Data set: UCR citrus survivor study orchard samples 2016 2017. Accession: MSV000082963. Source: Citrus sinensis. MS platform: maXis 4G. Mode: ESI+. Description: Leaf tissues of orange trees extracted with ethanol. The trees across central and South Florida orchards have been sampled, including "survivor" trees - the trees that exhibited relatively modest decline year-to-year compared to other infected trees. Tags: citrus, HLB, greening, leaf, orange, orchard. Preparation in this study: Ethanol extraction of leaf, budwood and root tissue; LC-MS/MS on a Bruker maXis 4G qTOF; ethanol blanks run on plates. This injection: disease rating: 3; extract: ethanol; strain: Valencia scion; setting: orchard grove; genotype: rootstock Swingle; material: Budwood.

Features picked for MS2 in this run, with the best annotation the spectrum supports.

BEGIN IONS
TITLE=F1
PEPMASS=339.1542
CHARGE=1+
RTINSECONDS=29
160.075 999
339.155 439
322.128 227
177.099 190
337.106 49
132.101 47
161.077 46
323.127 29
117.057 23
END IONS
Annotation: Likely formula C16H22N2O6 ([M+H]+, ion C16H23N2O6+). Confidence 0.98.
Peaks: m/z 132.101 C6H14NO2+; m/z 160.075 C10H10NO+; m/z 322.128 C16H20NO6+; m/z 339.155 precursor
Ranked candidates for C16H22N2O6 [M+H]+: 9% NCCc1c[nH]c2ccc(OC3OC(CO)C(O)C(O)C3O)cc12 (in silico); 3% NCCc1cn(C2CC(O)C(O)C(O)(CO)O2)c2ccc(O)cc12; 3% NCCc1c[nH]c2cc(OC3OC(CO)C(O)C(O)C3O)ccc12 (in silico); 85% none of these

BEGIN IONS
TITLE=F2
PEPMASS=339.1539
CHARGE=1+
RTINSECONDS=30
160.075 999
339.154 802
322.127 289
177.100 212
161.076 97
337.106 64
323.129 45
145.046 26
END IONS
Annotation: Likely formula C16H22N2O6 ([M+H]+, ion C16H23N2O6+). Confidence 0.98.
Peaks: m/z 160.075 C10H10NO+; m/z 177.100 C10H13N2O+; m/z 322.127 C16H20NO6+; m/z 339.154 precursor
Ranked candidates for C16H22N2O6 [M+H]+: 9% NCCc1c[nH]c2ccc(OC3OC(CO)C(O)C(O)C3O)cc12 (in silico); 3% NCCc1cn(C2CC(O)C(O)C(O)(CO)O2)c2ccc(O)cc12; 3% NCCc1c[nH]c2cc(OC3OC(CO)C(O)C(O)C3O)ccc12 (in silico); 85% none of these

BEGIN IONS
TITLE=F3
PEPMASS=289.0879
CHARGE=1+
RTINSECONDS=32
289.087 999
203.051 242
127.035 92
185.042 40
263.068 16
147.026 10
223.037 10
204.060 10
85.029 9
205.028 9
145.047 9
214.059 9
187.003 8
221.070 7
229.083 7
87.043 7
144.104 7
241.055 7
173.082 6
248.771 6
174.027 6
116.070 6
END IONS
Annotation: Likely formula C10H18O8 ([M+Na]+, ion C10H18NaO8+). Likely class: Organooxygen compounds. Confidence 0.96.
Peaks: m/z 127.035 C4H8NaO3+; m/z 203.051 C6H12NaO6+; m/z 289.087 precursor
Ranked candidates for C10H18O8 [M+Na]+: 46% CC(C)(OC1OC(CO)C(O)C(O)C1O)C(=O)O; 4% CC(C)(O)C(=O)OC1OC(CO)C(O)C(O)C1O (in silico); 50% none of these

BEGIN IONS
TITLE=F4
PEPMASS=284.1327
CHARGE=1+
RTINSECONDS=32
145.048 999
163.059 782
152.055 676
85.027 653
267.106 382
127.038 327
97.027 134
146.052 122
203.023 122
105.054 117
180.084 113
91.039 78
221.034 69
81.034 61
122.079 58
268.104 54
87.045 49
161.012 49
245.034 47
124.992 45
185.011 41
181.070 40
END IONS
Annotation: The ion is C10H22NO8+. Confidence 0.99.
Peaks: m/z 81.034 C5H5O+; m/z 85.027 C4H5O2+; m/z 91.039 C3H7O3+; m/z 97.027 C5H5O2+; m/z 105.054 C4H9O3+; m/z 127.038 C6H7O3+; m/z 145.048 C6H9O4+; m/z 152.055 C4H10NO5+; m/z 163.059 C6H11O5+; m/z 180.084 C6H14NO5+; m/z 181.070 C6H13O6+; m/z 267.106 C10H19O8+

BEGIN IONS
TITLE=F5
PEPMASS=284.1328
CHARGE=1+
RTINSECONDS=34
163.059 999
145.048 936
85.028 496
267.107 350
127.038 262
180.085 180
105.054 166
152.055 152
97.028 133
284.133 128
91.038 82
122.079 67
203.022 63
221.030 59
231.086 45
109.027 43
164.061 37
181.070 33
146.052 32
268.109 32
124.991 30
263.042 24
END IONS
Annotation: Likely formula C10H18O8 ([M+NH4]+, ion C10H22NO8+). Confidence 0.99.
Peaks: m/z 85.028 C4H5O2+; m/z 91.038 C3H7O3+; m/z 97.028 C5H5O2+; m/z 105.054 C4H9O3+; m/z 109.027 C6H5O2+; m/z 127.038 C6H7O3+; m/z 145.048 C6H9O4+; m/z 152.055 C4H10NO5+; m/z 163.059 C6H11O5+; m/z 180.085 C6H14NO5+; m/z 231.086 C10H15O6+; m/z 267.107 C10H19O8+; m/z 284.133 precursor

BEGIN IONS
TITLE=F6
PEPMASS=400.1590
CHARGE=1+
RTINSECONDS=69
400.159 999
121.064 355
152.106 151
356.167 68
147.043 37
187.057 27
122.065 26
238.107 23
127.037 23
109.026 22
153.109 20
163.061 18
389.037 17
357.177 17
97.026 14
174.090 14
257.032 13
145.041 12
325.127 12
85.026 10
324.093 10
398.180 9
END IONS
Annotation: Likely formula C18H25NO9 ([M+H]+, ion C18H26NO9+). Likely class: Organooxygen compounds. Confidence 0.95.
Peaks: m/z 121.064 C8H9O+; m/z 127.037 C6H7O3+; m/z 147.043 C9H7O2+; m/z 152.106 C9H14NO+; m/z 187.057 C8H11O5+; m/z 238.107 C12H16NO4+; m/z 356.167 C17H26NO7+; m/z 400.159 precursor
Ranked candidates for C18H25NO9 [M+H]+: 22% CNCCc1ccc(OC2OC(COC(=O)CC(=O)O)C(O)C(O)C2O)cc1 (in silico); 78% none of these

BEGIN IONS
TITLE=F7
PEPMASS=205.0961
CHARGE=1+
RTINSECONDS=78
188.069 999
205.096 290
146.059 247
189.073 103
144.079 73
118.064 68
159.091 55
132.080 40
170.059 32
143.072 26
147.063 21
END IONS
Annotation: C11H12N2O2, seen as [M+H]+. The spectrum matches Tryptophan, NC(Cc1c[nH]c2ccccc12)C(=O)O (MSI level 2). The spectrum does not separate it from O=C(O)CNCc1c[nH]c2ccccc12. Class: Organoheterocyclic compounds / Indoles and derivatives.
Peaks: m/z 118.064 C8H8N+; m/z 132.080 C9H10N+; m/z 144.079 C10H10N+; m/z 146.059 C9H8NO+; m/z 159.091 C10H11N2+; m/z 170.059 C11H8NO+; m/z 188.069 C11H10NO2+; m/z 205.096 precursor

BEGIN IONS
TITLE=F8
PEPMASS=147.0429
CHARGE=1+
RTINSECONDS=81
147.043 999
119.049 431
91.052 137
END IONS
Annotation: The ion is C9H7O2+. Confidence 0.92.
Peaks: m/z 91.052 C7H7+; m/z 119.049 C8H7O+; m/z 147.043 precursor

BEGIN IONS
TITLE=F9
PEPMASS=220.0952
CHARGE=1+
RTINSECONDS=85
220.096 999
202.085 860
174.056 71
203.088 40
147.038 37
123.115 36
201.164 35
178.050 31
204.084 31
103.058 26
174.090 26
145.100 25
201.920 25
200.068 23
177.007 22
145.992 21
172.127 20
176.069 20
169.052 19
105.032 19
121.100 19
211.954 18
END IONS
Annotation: The ion is C12H14NO3+. Confidence 1.00.
Peaks: m/z 202.085 C12H12NO2+; m/z 220.096 precursor

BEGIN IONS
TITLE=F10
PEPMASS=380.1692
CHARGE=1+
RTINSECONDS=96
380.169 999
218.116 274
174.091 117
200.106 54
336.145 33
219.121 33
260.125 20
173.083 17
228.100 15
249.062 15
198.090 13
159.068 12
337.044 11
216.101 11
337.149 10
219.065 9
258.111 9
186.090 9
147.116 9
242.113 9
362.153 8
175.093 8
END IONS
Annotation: Likely formula C19H25NO7 ([M+H]+, ion C19H26NO7+). Confidence 0.95.
Peaks: m/z 174.091 C11H12NO+; m/z 198.090 C13H12NO+; m/z 200.106 C13H14NO+; m/z 216.101 C13H14NO2+; m/z 218.116 C13H16NO2+; m/z 228.100 C14H14NO2+; m/z 260.125 C15H18NO3+; m/z 336.145 C17H22NO6+; m/z 380.169 precursor

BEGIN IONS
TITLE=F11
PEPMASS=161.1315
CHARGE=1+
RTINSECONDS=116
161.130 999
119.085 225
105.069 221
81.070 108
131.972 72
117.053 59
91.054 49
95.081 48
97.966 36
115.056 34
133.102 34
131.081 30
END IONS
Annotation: The ion is C12H17+. Confidence 1.00.
Peaks: m/z 81.070 C6H9+; m/z 91.054 C7H7+; m/z 105.069 C8H9+; m/z 119.085 C9H11+; m/z 161.130 precursor
Ranked candidates for C12H18O [M+H-H2O]+: 7% 1-ethenyl-2-methyl-5-prop-1-en-2-ylcyclohex-2-en-1-ol, C=CC1(O)CC(C(=C)C)CC=C1C; 7% CC1(C)C2CC=C(C3(O)CC3)C1C2; 4% 3-(6,6-dimethyl-2-bicyclo[3.1.1]hept-2-enyl)prop-2-en-1-ol, CC1(C)C2CC=C(C=CCO)C1C2; 3% 4,7-dimethyl-2,3,4,4a,5,6-hexahydronaphthalen-2-ol, CC1=CC2=CC(O)CC(C)C2CC1; 79% none of these

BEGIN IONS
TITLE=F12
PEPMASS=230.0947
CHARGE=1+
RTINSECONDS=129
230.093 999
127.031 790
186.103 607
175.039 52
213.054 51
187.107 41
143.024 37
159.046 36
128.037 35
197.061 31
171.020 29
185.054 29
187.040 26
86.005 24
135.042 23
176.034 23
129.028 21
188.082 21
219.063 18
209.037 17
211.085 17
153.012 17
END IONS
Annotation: The ion is C9H16N3O2S+. Likely class: Carboxylic acids and derivatives. Confidence 1.00.
Peaks: m/z 127.031 C5H7N2S+; m/z 159.046 C7H11O2S+; m/z 186.103 C8H16N3S+; m/z 230.093 precursor

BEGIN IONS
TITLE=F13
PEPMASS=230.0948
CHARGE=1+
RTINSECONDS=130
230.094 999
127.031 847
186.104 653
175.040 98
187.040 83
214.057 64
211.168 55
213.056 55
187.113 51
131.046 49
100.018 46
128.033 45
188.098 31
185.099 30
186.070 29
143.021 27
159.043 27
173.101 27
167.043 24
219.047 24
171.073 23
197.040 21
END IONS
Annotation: The ion is C9H16N3O2S+. Likely class: Carboxylic acids and derivatives. Confidence 1.00.
Peaks: m/z 127.031 C5H7N2S+; m/z 186.104 C8H16N3S+; m/z 230.094 precursor

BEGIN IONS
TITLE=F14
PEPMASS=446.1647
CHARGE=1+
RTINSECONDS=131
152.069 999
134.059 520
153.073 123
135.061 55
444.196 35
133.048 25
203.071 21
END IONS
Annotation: Likely formula C19H27NO11 ([M+H]+, ion C19H28NO11+). Confidence 0.95.
Peaks: m/z 134.059 C8H8NO+; m/z 152.069 C8H10NO2+
Ranked candidates for C19H27NO11 [M+H]+: 7% Lucuminamide, NC(=O)C(OC1OC(COC2OCC(O)C(O)C2O)C(O)C(O)C1O)c1ccccc1; 5% CNc1ccccc1C(=O)OC1OC(COC2OCC(O)C(O)C2O)C(O)C(O)C1O (in silico); 3% CNc1ccccc1C(=O)OC1OC(COC2OCC(O)(CO)C2O)C(O)C(O)C1O (in silico); 85% none of these

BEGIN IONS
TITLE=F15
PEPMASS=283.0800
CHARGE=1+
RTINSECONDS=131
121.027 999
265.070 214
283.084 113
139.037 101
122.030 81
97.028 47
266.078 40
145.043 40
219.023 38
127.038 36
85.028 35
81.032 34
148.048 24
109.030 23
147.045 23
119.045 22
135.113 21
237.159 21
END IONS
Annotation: The ion is C13H15O7+. Confidence 1.00.
Peaks: m/z 97.028 C5H5O2+; m/z 121.027 C7H5O2+; m/z 139.037 C7H7O3+; m/z 265.070 C13H13O6+

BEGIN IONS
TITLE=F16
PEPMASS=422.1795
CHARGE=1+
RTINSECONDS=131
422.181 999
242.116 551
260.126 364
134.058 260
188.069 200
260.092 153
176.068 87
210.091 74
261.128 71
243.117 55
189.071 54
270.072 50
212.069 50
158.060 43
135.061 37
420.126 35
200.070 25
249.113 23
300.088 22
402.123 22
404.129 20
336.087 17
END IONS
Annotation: Likely formula C21H27NO8 ([M+H]+, ion C21H28NO8+). Likely class: Quinolines and derivatives. Confidence 0.95.
Peaks: m/z 134.058 C8H8NO+; m/z 158.060 C10H8NO+; m/z 176.068 C10H10NO2+; m/z 188.069 C11H10NO2+; m/z 200.070 C12H10NO2+; m/z 210.091 C14H12NO+; m/z 212.069 C13H10NO2+; m/z 242.116 C15H16NO2+; m/z 260.092 C14H14NO4+; m/z 260.126 C15H18NO3+; m/z 422.181 precursor

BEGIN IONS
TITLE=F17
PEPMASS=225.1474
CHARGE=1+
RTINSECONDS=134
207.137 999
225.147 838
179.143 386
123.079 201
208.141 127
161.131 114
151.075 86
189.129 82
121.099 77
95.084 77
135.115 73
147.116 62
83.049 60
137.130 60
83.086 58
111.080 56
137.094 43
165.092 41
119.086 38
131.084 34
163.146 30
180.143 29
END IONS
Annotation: The ion is C13H21O3+. Confidence 1.00.
Peaks: m/z 83.049 C5H7O+; m/z 83.086 C6H11+; m/z 95.084 C7H11+; m/z 111.080 C7H11O+; m/z 121.099 C9H13+; m/z 123.079 C8H11O+; m/z 135.115 C10H15+; m/z 137.094 C9H13O+; m/z 147.116 C11H15+; m/z 151.075 C9H11O2+; m/z 161.131 C12H17+; m/z 179.143 C12H19O+; m/z 207.137 C13H19O2+; m/z 225.147 precursor

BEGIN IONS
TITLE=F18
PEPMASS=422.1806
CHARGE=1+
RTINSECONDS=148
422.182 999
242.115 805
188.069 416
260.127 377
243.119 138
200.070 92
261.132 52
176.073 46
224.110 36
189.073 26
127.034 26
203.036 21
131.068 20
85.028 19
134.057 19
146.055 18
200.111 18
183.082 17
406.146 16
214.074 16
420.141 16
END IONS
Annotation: Likely formula C21H27NO8 ([M+H]+, ion C21H28NO8+). Likely class: Quinolines and derivatives. Confidence 0.97.
Peaks: m/z 188.069 C11H10NO2+; m/z 200.070 C12H10NO2+; m/z 224.110 C8H18NO6+; m/z 242.115 C15H16NO2+; m/z 260.127 C15H18NO3+; m/z 422.182 precursor

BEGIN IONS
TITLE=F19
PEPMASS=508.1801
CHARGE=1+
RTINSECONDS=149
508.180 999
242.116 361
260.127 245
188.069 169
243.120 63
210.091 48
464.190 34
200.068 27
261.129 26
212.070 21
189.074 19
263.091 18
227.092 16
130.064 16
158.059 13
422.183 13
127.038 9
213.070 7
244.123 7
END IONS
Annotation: Likely formula C24H29NO11 ([M+H]+, ion C24H30NO11+). Likely class: Quinolines and derivatives. Confidence 0.92.
Peaks: m/z 130.064 C9H8N+; m/z 188.069 C11H10NO2+; m/z 200.068 C12H10NO2+; m/z 210.091 C14H12NO+; m/z 212.070 C13H10NO2+; m/z 242.116 C15H16NO2+; m/z 260.127 C15H18NO3+; m/z 263.091 C14H15O5+; m/z 464.190 C23H30NO9+; m/z 508.180 precursor

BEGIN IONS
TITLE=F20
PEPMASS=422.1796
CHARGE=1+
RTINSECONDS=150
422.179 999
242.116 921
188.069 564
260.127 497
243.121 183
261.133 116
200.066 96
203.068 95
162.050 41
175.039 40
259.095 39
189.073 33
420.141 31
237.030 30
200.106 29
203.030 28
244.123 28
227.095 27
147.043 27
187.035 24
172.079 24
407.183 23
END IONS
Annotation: Likely formula C21H27NO8 ([M+H]+, ion C21H28NO8+). Likely class: Quinolines and derivatives. Confidence 0.96.
Peaks: m/z 175.039 C10H7O3+; m/z 188.069 C11H10NO2+; m/z 203.068 C12H11O3+; m/z 242.116 C15H16NO2+; m/z 259.095 C15H15O4+; m/z 260.127 C15H18NO3+; m/z 422.179 precursor

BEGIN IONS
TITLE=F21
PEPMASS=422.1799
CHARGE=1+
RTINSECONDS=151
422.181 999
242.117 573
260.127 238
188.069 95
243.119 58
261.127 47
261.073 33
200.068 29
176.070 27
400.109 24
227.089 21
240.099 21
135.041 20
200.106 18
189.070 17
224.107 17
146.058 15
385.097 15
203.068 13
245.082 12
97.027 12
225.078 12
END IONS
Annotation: Likely formula C21H27NO8 ([M+H]+, ion C21H28NO8+). Likely class: Quinolines and derivatives. Confidence 0.96.
Peaks: m/z 176.070 C10H10NO2+; m/z 188.069 C11H10NO2+; m/z 200.068 C12H10NO2+; m/z 242.117 C15H16NO2+; m/z 260.127 C15H18NO3+; m/z 261.073 C14H13O5+; m/z 422.181 precursor

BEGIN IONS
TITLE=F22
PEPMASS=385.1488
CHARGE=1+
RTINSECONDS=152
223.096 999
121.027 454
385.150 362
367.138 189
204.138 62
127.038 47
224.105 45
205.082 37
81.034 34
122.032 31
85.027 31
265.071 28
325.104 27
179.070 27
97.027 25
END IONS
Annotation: The ion is C18H25O9+. Confidence 0.99.
Peaks: m/z 121.027 C7H5O2+; m/z 127.038 C6H7O3+; m/z 223.096 C12H15O4+; m/z 367.138 C18H23O8+; m/z 385.150 precursor

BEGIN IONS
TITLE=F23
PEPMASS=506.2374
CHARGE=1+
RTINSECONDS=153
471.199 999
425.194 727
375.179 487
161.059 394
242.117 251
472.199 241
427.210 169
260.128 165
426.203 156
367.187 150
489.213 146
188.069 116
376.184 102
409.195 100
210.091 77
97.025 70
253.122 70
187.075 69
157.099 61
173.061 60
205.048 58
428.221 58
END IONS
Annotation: The ion is C26H36NO9+. Confidence 1.00.
Peaks: m/z 157.099 C12H13+; m/z 161.059 C10H9O2+; m/z 187.075 C12H11O2+; m/z 188.069 C11H10NO2+; m/z 205.048 C11H9O4+; m/z 210.091 C14H12NO+; m/z 242.117 C15H16NO2+; m/z 253.122 C17H17O2+; m/z 260.128 C15H18NO3+; m/z 367.187 C23H27O4+; m/z 375.179 C21H27O6+; m/z 409.195 C25H29O5+; m/z 425.194 C25H29O6+; m/z 427.210 C25H31O6+; m/z 471.199 C26H31O8+

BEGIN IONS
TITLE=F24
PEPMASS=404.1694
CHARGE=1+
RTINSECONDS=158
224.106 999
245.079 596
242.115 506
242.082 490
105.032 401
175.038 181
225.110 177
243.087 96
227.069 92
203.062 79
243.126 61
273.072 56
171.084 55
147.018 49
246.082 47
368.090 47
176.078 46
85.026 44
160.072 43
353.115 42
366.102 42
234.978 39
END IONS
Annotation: Likely formula C21H25NO7 ([M+H]+, ion C21H26NO7+). Confidence 0.93.
Peaks: m/z 85.026 C4H5O2+; m/z 105.032 C7H5O+; m/z 175.038 C10H7O3+; m/z 224.106 C15H14NO+; m/z 227.069 C14H11O3+; m/z 242.115 C15H16NO2+; m/z 245.079 C14H13O4+; m/z 273.072 C15H13O5+
Ranked candidates for C21H25NO7 [M+H]+: 49% O=C(NCC(OC1OC(CO)C(O)C(O)C1O)c1ccccc1)c1ccccc1; 51% none of these

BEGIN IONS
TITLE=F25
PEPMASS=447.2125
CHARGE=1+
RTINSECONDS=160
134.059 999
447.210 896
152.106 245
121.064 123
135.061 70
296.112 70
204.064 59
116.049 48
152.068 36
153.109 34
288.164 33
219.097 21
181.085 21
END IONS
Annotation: Likely formula C23H30N2O7 ([M+H]+, ion C23H31N2O7+). Likely class: Benzene and substituted derivatives. Confidence 0.97.
Peaks: m/z 116.049 C8H6N+; m/z 121.064 C8H9O+; m/z 134.059 C8H8NO+; m/z 152.106 C9H14NO+; m/z 204.064 C11H10NO3+; m/z 296.112 C14H18NO6+; m/z 447.210 precursor
Ranked candidates for C23H30N2O7 [M+H]+: 18% CNCCc1ccc(OC2OC(COC(=O)c3ccccc3NC)C(O)C(O)C2O)cc1 (in silico); 82% none of these
